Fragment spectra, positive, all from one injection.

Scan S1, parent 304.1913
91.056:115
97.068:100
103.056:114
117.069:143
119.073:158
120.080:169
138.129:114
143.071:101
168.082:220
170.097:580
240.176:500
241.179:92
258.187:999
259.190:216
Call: Ion formula C18H26NO3+; adduct and structure open. (p = 0.92). Observed at 297 s.
Peak assignments: m/z 103.056 C8H7+; m/z 119.073 C8H9N+•; m/z 138.129 C9H16N+; m/z 143.071 C7H11O3+; m/z 170.097 C12H12N+; m/z 240.176 C17H22N+ (loss of CH2O2 + H2O); m/z 258.187 C17H24NO+ (loss of CH2O2)

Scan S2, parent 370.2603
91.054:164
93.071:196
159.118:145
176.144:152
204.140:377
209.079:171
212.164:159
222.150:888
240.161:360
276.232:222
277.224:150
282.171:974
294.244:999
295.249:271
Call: Ion formula C20H36NO5+; adduct and structure open. (p = 0.93). Observed at 391 s.
Peak assignments: m/z 91.054 C7H7+; m/z 93.071 C7H9+; m/z 159.118 C12H15+; m/z 222.150 C13H20NO2+; m/z 240.161 C13H22NO3+; m/z 282.171 C15H24NO4+ (loss of C5H12O); m/z 294.244 C18H32NO2+ (loss of C2H4O3)

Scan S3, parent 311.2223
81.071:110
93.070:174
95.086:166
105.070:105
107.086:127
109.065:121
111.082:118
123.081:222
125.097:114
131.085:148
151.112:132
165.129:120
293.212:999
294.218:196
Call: Ion formula C18H31O4+; adduct and structure open. (p = 0.99). Observed at 392 s.
Peak assignments: m/z 81.071 C6H9+; m/z 93.070 C7H9+; m/z 95.086 C7H11+; m/z 105.070 C8H9+; m/z 107.086 C8H11+; m/z 109.065 C7H9O+; m/z 111.082 C7H11O+; m/z 123.081 C8H11O+; m/z 125.097 C8H13O+; m/z 151.112 C10H15O+; m/z 165.129 C11H17O+; m/z 293.212 C18H29O3+ (loss of H2O)

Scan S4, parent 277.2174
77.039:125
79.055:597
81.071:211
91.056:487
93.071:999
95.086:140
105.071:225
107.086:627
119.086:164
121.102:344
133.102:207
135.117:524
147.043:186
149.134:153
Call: Ion formula C18H29O2+; adduct and structure open. (p = 1.00). Observed at 400 s.
Peak assignments: m/z 77.039 C6H5+; m/z 79.055 C6H7+; m/z 81.071 C6H9+; m/z 91.056 C7H7+; m/z 93.071 C7H9+; m/z 95.086 C7H11+; m/z 105.071 C8H9+; m/z 107.086 C8H11+; m/z 119.086 C9H11+; m/z 121.102 C9H13+; m/z 133.102 C10H13+; m/z 135.117 C10H15+; m/z 149.134 C11H17+

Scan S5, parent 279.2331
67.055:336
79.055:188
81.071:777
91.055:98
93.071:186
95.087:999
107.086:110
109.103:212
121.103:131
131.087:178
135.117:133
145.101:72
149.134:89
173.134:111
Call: Ion formula C18H31O2+; adduct and structure open. (p = 1.00). Observed at 420 s.
Peak assignments: m/z 67.055 C5H7+; m/z 79.055 C6H7+; m/z 81.071 C6H9+; m/z 91.055 C7H7+; m/z 93.071 C7H9+; m/z 95.087 C7H11+; m/z 107.086 C8H11+; m/z 109.103 C8H13+; m/z 121.103 C9H13+; m/z 131.087 C10H11+; m/z 149.134 C11H17+

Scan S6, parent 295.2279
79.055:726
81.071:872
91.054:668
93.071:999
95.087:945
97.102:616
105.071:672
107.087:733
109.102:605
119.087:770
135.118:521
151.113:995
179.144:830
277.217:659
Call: Ion formula C18H31O3+; adduct and structure open. (p = 1.00). Observed at 428 s.
Peak assignments: m/z 79.055 C6H7+; m/z 81.071 C6H9+; m/z 91.054 C7H7+; m/z 93.071 C7H9+; m/z 95.087 C7H11+; m/z 97.102 C7H13+; m/z 105.071 C8H9+; m/z 107.087 C8H11+; m/z 109.102 C8H13+; m/z 119.087 C9H11+; m/z 135.118 C10H15+; m/z 151.113 C10H15O+; m/z 179.144 C12H19O+

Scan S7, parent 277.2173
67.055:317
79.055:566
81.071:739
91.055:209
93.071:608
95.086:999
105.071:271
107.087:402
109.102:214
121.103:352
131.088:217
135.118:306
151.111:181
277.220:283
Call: Ion formula C18H29O2+; adduct and structure open. (p = 1.00). Observed at 428 s.
Peak assignments: m/z 67.055 C5H7+; m/z 79.055 C6H7+; m/z 81.071 C6H9+; m/z 91.055 C7H7+; m/z 93.071 C7H9+; m/z 95.086 C7H11+; m/z 105.071 C8H9+; m/z 107.087 C8H11+; m/z 109.102 C8H13+; m/z 121.103 C9H13+; m/z 135.118 C10H15+; m/z 277.220 C18H29O2+ (precursor)

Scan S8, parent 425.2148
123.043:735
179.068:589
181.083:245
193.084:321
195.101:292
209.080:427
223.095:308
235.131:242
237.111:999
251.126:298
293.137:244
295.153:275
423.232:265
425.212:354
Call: C20H34NaO8+; most likely C20H34O8 as [M+Na]+. No structure assigned. (p = 0.90). Observed at 774 s.
Peak assignments: m/z 195.101 C9H16NaO3+; m/z 209.080 C9H14NaO4+; m/z 223.095 C10H16NaO4+; m/z 237.111 C11H18NaO4+; m/z 251.126 C12H20NaO4+; m/z 293.137 C14H22NaO5+; m/z 295.153 C14H24NaO5+

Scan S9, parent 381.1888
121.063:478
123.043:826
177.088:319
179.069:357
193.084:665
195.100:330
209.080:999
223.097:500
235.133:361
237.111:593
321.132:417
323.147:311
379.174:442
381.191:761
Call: C18H30NaO7+; most likely C18H30O7 as [M+Na]+. No structure assigned. (p = 0.91). Observed at 779 s.
Peak assignments: m/z 121.063 C6H10NaO+; m/z 179.069 C8H12NaO3+; m/z 193.084 C9H14NaO3+; m/z 195.100 C9H16NaO3+; m/z 209.080 C9H14NaO4+; m/z 223.097 C10H16NaO4+; m/z 235.133 C12H20NaO3+; m/z 237.111 C11H18NaO4+; m/z 321.132 C15H22NaO6+ (loss of C3H8O); m/z 381.191 C18H30NaO7+ (precursor)

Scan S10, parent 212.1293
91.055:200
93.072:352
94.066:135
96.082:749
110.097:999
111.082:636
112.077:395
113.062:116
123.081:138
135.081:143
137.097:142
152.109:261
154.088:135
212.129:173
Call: Ion formula C11H18NO3+; adduct and structure open. (p = 0.99). Observed at 788 s.
Peak assignments: m/z 91.055 C7H7+; m/z 94.066 C6H8N+; m/z 96.082 C6H10N+; m/z 110.097 C7H12N+; m/z 111.082 C7H11O+; m/z 112.077 C6H10NO+; m/z 123.081 C8H11O+ (loss of C3H7NO2); m/z 135.081 C9H11O+ (loss of C2H7NO2); m/z 137.097 C9H13O+ (loss of C2H5NO2); m/z 152.109 C9H14NO+ (loss of C2H4O2); m/z 154.088 C8H12NO2+ (loss of C3H6O); m/z 212.129 C11H18NO3+ (precursor)

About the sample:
Source given for the study: Homo sapiens
Acquired on: maXis
Preparation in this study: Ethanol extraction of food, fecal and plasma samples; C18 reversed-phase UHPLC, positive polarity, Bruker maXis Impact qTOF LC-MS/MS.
Extract: ethanol
Method: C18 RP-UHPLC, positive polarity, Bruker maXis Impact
Material: potatoes
Dataset: CIAO C18-LC-MS/MS Positive Polarity
MassIVE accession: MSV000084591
